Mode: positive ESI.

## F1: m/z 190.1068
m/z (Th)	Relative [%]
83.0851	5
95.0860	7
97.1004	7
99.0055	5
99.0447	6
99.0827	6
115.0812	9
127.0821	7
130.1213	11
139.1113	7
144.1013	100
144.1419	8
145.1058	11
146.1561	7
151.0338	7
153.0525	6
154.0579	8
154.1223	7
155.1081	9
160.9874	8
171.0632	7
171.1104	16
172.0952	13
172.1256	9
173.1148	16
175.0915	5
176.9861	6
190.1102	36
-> Ion formula C8H16NO4+; adduct and structure open. Likely class: Carboxylic acids and derivatives. Estimated probability 1.00. Observed at 123 s.
Peak assignments: 83.0851: C6H11+; 95.0860: C7H11+; 97.1004: C7H13+; 99.0447: C5H7O2+; 144.1013: C7H14NO2+; 172.0952: C8H14NO3+

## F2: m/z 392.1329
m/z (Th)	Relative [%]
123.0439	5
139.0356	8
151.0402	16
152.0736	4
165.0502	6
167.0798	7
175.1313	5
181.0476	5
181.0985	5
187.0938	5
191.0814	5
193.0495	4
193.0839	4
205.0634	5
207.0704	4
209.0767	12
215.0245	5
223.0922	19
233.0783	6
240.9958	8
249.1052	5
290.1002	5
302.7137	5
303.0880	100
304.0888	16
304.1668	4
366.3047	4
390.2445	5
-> Not annotated. Observed at 124 s.

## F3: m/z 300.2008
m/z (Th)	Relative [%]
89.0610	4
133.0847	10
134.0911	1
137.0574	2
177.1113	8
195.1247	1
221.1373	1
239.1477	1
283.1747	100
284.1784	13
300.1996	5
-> C12H26O7, seen as [M+NH4]+; assigned to Hexaethylene glycol, OCCOCCOCCOCCOCCOCCO. Likely class: Organooxygen compounds. Estimated probability 0.96. Observed at 131 s.
Ranked candidates for C12H26O7 [M+NH4]+: Hexaethylene glycol, OCCOCCOCCOCCOCCOCCO 96%; something else 4%
Peak assignments: 133.0847: C6H13O3+ (*CCOCCOCCO); 283.1747: C12H27O7+; 300.1996: precursor

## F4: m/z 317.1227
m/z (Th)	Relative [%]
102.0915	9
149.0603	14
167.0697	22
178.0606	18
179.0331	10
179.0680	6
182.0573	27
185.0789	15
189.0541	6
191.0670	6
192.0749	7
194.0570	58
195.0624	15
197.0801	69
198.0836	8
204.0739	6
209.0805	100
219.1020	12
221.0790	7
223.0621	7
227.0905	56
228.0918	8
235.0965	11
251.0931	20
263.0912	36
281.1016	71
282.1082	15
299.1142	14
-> Ion C14H21O8+, likely [M+H]+ of C14H20O8; structure open. Estimated probability 0.99. Observed at 137 s.
Peak assignments: 167.0697: C9H11O3+; 178.0606: C10H10O3+•; 179.0680: C10H11O3+; 182.0573: C9H10O4+•; 185.0789: C9H13O4+; 189.0541: C11H9O3+; 194.0570: C10H10O4+•; 197.0801: C10H13O4+; 209.0805: C11H13O4+; 219.1020: C13H15O3+; 221.0790: C12H13O4+; 227.0905: C11H15O5+; 235.0965: C13H15O4+; 263.0912: C14H15O5+; 281.1016: C14H17O6+; 282.1082: C14H18O6+•

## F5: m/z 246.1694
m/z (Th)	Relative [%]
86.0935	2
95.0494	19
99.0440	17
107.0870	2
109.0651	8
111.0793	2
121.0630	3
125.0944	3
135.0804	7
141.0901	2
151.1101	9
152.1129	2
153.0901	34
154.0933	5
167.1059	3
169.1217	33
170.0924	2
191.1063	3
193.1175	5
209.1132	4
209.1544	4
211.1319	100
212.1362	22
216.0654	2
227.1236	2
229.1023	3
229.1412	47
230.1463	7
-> Ion formula C12H24NO4+; adduct and structure open. Estimated probability 1.00. Observed at 144 s.
Peak assignments: 95.0494: C6H7O+; 99.0440: C5H7O2+; 109.0651: C7H9O+; 135.0804: C9H11O+; 151.1101: C10H15O+; 153.0901: C9H13O2+; 169.1217: C10H17O2+; 211.1319: C12H19O3+; 229.1412: C12H21O4+

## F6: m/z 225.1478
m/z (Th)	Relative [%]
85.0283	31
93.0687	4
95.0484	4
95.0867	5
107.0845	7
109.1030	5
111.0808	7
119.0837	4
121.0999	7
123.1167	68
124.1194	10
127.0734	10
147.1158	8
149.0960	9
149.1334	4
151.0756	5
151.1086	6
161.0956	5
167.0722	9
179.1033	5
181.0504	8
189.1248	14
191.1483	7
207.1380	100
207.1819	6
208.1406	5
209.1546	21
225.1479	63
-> Ion C13H21O3+, likely [M+H]+ of C13H20O3; structure open. Estimated probability 0.91. Observed at 146 s.
Peak assignments: 85.0283: C4H5O2+; 93.0687: C7H9+; 95.0484: C6H7O+; 107.0845: C8H11+; 111.0808: C7H11O+; 121.0999: C9H13+; 123.1167: C9H15+; 147.1158: C11H15+; 149.0960: C10H13O+; 151.0756: C9H11O2+; 161.0956: C11H13O+; 207.1380: C13H19O2+; 225.1479: precursor

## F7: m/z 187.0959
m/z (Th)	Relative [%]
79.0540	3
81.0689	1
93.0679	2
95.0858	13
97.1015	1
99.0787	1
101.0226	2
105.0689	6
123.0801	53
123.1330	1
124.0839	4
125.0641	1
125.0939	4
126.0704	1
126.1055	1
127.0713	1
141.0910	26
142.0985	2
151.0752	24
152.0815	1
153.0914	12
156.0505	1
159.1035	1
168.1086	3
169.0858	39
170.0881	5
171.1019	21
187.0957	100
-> Ion formula C9H15O4+; adduct and structure open. Estimated probability 1.00. Observed at 148 s.
Peak assignments: 79.0540: C6H7+; 95.0858: C7H11+; 101.0226: C4H5O3+; 105.0689: C8H9+; 123.0801: C8H11O+; 141.0910: C8H13O2+; 151.0752: C9H11O2+; 169.0858: C9H13O3+; 187.0957: precursor

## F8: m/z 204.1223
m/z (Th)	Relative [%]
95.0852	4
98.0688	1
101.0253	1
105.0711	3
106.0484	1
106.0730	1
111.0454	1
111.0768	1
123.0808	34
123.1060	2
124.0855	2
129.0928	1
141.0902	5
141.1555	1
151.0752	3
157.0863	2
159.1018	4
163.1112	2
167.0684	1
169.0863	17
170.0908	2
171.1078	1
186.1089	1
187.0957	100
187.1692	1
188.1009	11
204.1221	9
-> Ion formula C9H18NO4+; adduct and structure open. Estimated probability 1.00. Observed at 148 s.
Peak assignments: 123.0808: C8H11O+; 141.0902: C8H13O2+; 159.1018: C8H15O3+; 169.0863: C9H13O3+; 187.0957: C9H15O4+; 204.1221: precursor

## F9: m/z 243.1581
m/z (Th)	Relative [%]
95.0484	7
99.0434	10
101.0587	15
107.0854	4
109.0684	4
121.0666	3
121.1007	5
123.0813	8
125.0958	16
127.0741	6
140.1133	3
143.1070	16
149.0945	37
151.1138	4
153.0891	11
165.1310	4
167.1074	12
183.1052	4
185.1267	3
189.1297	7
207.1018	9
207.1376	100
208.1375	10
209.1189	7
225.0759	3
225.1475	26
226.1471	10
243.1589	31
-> Ion formula C13H23O4+; adduct and structure open. Estimated probability 1.00. Observed at 151 s.
Peak assignments: 95.0484: C6H7O+; 99.0434: C5H7O2+; 101.0587: C5H9O2+; 121.1007: C9H13+; 125.0958: C8H13O+; 127.0741: C7H11O2+; 143.1070: C8H15O2+; 149.0945: C10H13O+; 153.0891: C9H13O2+; 207.1376: C13H19O2+; 225.1475: C13H21O3+; 243.1589: precursor

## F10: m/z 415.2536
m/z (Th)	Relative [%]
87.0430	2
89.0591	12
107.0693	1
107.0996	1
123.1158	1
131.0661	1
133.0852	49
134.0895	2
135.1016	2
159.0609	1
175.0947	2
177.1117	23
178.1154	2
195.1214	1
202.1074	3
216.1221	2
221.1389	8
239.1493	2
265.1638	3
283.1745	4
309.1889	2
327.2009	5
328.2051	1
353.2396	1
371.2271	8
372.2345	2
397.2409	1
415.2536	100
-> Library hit: Nonaethylene glycol; C18H38O10; [M+H]+; C(O)COCCOCCOCCOCCOCCOCCOCCOCCO. Compound class: Organic oxygen compounds / Organooxygen compounds. Observed at 159 s.
Peak assignments: 87.0430: C4H7O2+; 89.0591: C4H9O2+ (*CCOCCO); 107.0693: C4H11O3+ (*OCCOCCO); 133.0852: C6H13O3+ (*CCOCCOCCO); 175.0947: C8H15O4+; 177.1117: C8H17O4+ (*CCOCCOCCOCCO); 195.1214: C8H19O5+ (*OCCOCCOCCOCCO); 221.1389: C10H21O5+ (*CCOCCOCCOCCOCCO); 239.1493: C10H23O6+ (*OCCOCCOCCOCCOCCO); 265.1638: C12H25O6+ (*CCOCCOCCOCCOCCOCCO); 283.1745: C12H27O7+ (*OCCOCCOCCOCCOCCOCCO); 309.1889: C14H29O7+ (*CCOCCOCCOCCOCCOCCOCCO); 327.2009: C14H31O8+ (*OCCOCCOCCOCCOCCOCCOCCO); 371.2271: C16H35O9+; 397.2409: C18H37O9+; 415.2536: precursor

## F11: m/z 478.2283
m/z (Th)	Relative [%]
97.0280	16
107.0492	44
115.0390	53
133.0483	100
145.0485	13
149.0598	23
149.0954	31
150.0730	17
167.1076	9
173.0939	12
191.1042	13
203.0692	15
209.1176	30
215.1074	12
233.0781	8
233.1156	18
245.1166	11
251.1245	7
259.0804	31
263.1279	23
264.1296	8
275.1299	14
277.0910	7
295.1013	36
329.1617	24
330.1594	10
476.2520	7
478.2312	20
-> Ion formula C21H36NO11+; adduct and structure open. Likely class: Fatty Acyls. Estimated probability 1.00. Observed at 160 s.
Peak assignments: 97.0280: C5H5O2+; 107.0492: C7H7O+; 115.0390: C5H7O3+; 133.0483: C5H9O4+; 145.0485: C6H9O4+; 149.0598: C9H9O2+; 149.0954: C10H13O+; 173.0939: C12H13O+; 203.0692: C12H11O3+; 209.1176: C12H17O3+; 233.0781: C13H13O4+; 233.1156: C14H17O3+; 245.1166: C15H17O3+; 259.0804: C11H15O7+; 277.0910: C11H17O8+; 295.1013: C11H19O9+; 329.1617: C19H23NO4+•; 478.2312: precursor

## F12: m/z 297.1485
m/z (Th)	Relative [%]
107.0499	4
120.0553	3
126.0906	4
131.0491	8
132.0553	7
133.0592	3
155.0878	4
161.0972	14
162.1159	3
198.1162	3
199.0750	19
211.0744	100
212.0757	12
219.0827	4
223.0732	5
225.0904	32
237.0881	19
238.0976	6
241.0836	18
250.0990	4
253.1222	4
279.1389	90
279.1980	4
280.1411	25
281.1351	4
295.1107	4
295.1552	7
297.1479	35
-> Ion C19H21O3+, likely [M+H]+ of C19H20O3; structure open. Estimated probability 0.96. Observed at 172 s.
Ranked candidates for C19H20O3 [M+H]+: Acerogenin L, O=C1CCCCc2ccc(cc2)Oc2cc(ccc2O)CC1 11%; Oc1ccc2cc1Oc1ccc(cc1)CCC(O)CCC=C2 (in silico) 5%; something else 84%
Peak assignments: 131.0491: C9H7O+; 199.0750: C13H11O2+; 211.0744: C14H11O2+; 223.0732: C15H11O2+; 225.0904: C15H13O2+; 237.0881: C16H13O2+; 241.0836: C15H13O3+; 253.1222: C17H17O2+; 297.1479: precursor

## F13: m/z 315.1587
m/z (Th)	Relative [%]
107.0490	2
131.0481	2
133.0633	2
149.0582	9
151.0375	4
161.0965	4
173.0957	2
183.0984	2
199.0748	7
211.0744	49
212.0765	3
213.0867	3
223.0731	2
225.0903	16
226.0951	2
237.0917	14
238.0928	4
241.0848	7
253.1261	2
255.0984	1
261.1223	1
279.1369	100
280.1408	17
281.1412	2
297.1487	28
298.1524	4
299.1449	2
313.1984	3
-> Ion formula C19H23O4+; adduct and structure open. Estimated probability 1.00. Observed at 173 s.
Peak assignments: 149.0582: C9H9O2+; 199.0748: C13H11O2+; 211.0744: C14H11O2+; 225.0903: C15H13O2+; 237.0917: C16H13O2+; 241.0848: C15H13O3+; 279.1369: C19H19O2+; 297.1487: C19H21O3+

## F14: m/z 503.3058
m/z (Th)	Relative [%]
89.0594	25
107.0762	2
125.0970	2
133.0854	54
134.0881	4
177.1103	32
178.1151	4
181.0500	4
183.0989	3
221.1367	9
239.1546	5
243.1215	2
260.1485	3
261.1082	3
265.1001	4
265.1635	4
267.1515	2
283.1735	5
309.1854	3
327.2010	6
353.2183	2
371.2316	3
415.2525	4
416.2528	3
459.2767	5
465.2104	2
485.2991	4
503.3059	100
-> C22H46O12, seen as [M+H]+; assigned to undecaethylene glycol, OCCOCCOCCOCCOCCOCCOCCOCCOCCOCCOCCO. Likely class: Organooxygen compounds. Estimated probability 0.91. Observed at 174 s.
Ranked candidates for C22H46O12 [M+H]+: undecaethylene glycol, OCCOCCOCCOCCOCCOCCOCCOCCOCCOCCOCCO 91%; something else 9%
Peak assignments: 89.0594: C4H9O2+ (*CCOCCO); 133.0854: C6H13O3+ (*CCOCCOCCO); 177.1103: C8H17O4+ (*CCOCCOCCOCCO); 181.0500: C9H9O4+; 221.1367: C10H21O5+ (*CCOCCOCCOCCOCCO); 265.1635: C12H25O6+ (*CCOCCOCCOCCOCCOCCO); 283.1735: C12H27O7+ (*OCCOCCOCCOCCOCCOCCO); 327.2010: C14H31O8+ (*OCCOCCOCCOCCOCCOCCOCCO); 415.2525: C18H39O10+ (*OCCOCCOCCOCCOCCOCCOCCOCCOCCO); 459.2767: C20H43O11+; 503.3059: precursor

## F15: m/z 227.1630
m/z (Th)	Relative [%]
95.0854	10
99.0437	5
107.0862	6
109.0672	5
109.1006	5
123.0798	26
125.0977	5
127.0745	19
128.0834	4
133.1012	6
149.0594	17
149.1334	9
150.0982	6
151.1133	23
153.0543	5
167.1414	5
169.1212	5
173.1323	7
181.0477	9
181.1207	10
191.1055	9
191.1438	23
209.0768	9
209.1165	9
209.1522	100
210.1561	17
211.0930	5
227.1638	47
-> Ion formula C13H23O3+; adduct and structure open. Estimated probability 0.92. Observed at 174 s.
Peak assignments: 95.0854: C7H11+; 99.0437: C5H7O2+; 107.0862: C8H11+; 109.1006: C8H13+; 123.0798: C8H11O+; 127.0745: C7H11O2+; 133.1012: C10H13+; 167.1414: C11H19O+; 169.1212: C10H17O2+; 173.1323: C13H17+; 181.1207: C11H17O2+; 209.1522: C13H21O2+; 227.1638: precursor

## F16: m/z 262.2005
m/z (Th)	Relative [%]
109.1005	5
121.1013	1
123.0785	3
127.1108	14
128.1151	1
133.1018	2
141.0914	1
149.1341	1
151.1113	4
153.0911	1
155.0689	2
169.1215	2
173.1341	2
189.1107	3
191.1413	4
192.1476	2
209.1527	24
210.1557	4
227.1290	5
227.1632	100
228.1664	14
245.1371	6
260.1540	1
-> Ion C13H28NO4+, likely [M+NH4]+ of C13H24O4; structure open. Estimated probability 0.99. Observed at 181 s.
Peak assignments: 109.1005: C8H13+; 127.1108: C8H15O+; 191.1413: C13H19O+; 209.1527: C13H21O2+; 227.1632: C13H23O3+

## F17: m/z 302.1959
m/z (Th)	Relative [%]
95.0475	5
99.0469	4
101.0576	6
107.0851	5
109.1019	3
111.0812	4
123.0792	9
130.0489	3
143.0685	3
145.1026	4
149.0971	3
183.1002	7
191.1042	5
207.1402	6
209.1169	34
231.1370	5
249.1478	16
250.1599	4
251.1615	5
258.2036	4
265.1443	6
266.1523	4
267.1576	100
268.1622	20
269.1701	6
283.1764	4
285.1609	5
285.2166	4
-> Ion C15H28NO5+, likely [M+NH4]+ of C15H24O5; structure open. Estimated probability 0.94. Observed at 190 s.
Peak assignments: 95.0475: C6H7O+; 107.0851: C8H11+; 123.0792: C8H11O+; 183.1002: C10H15O3+; 191.1042: C12H15O2+; 209.1169: C12H17O3+; 231.1370: C15H19O2+; 249.1478: C15H21O3+; 267.1576: C15H23O4+

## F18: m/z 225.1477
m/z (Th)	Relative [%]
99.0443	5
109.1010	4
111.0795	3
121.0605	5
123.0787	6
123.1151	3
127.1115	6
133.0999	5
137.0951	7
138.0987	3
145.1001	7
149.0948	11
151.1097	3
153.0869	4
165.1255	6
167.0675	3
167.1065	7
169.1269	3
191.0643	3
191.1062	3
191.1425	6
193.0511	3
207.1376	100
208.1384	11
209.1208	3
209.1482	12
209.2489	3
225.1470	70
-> Ion formula C13H21O3+; adduct and structure open. Estimated probability 1.00. Observed at 191 s.
Peak assignments: 99.0443: C5H7O2+; 123.0787: C8H11O+; 127.1115: C8H15O+; 133.0999: C10H13+; 137.0951: C9H13O+; 145.1001: C11H13+; 149.0948: C10H13O+; 165.1255: C11H17O+; 167.1065: C10H15O2+; 207.1376: C13H19O2+; 225.1470: precursor

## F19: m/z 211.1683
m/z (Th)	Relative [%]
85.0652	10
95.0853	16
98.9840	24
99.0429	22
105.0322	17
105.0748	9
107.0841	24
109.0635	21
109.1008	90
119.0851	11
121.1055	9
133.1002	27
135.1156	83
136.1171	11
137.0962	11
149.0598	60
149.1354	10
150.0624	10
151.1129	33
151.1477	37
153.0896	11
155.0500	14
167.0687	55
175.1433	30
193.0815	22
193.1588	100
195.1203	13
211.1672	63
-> Ion formula C13H23O2+; adduct and structure open. Possibly formed in the source. Estimated probability 1.00. Observed at 195 s.
Peak assignments: 85.0652: C5H9O+; 95.0853: C7H11+; 99.0429: C5H7O2+; 107.0841: C8H11+; 109.0635: C7H9O+; 109.1008: C8H13+; 133.1002: C10H13+; 135.1156: C10H15+; 137.0962: C9H13O+; 151.1477: C11H19+; 153.0896: C9H13O2+; 193.1588: C13H21O+; 211.1672: precursor

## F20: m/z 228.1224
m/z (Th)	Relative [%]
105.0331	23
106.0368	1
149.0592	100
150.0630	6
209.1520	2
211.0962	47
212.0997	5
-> Ion formula C11H18NO4+; adduct and structure open. Likely class: Benzene and substituted derivatives. Estimated probability 1.00. Observed at 203 s.
Peak assignments: 105.0331: C7H5O+; 149.0592: C9H9O2+; 211.0962: C11H15O4+

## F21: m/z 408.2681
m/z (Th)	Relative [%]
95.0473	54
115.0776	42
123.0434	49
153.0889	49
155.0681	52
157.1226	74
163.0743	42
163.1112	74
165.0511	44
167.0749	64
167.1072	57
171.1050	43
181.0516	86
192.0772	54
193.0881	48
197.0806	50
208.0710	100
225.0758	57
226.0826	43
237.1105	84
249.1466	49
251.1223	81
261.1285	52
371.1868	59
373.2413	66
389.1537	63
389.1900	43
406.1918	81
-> Unknown. Observed at 217 s.

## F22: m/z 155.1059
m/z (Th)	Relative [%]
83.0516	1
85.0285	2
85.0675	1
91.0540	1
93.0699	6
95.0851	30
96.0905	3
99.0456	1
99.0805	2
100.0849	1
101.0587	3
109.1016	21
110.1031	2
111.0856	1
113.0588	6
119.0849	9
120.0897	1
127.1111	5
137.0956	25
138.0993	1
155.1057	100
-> Ion formula C9H15O2+; adduct and structure open. Estimated probability 1.00. Observed at 221 s.
Peak assignments: 85.0285: C4H5O2+; 91.0540: C7H7+; 93.0699: C7H9+; 95.0851: C7H11+; 99.0805: C6H11O+; 101.0587: C5H9O2+; 109.1016: C8H13+; 113.0588: C6H9O2+; 119.0849: C9H11+; 127.1111: C8H15O+; 137.0956: C9H13O+; 155.1057: precursor

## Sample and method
Study organism: Homo sapiens
Instrument: maXis
Preparation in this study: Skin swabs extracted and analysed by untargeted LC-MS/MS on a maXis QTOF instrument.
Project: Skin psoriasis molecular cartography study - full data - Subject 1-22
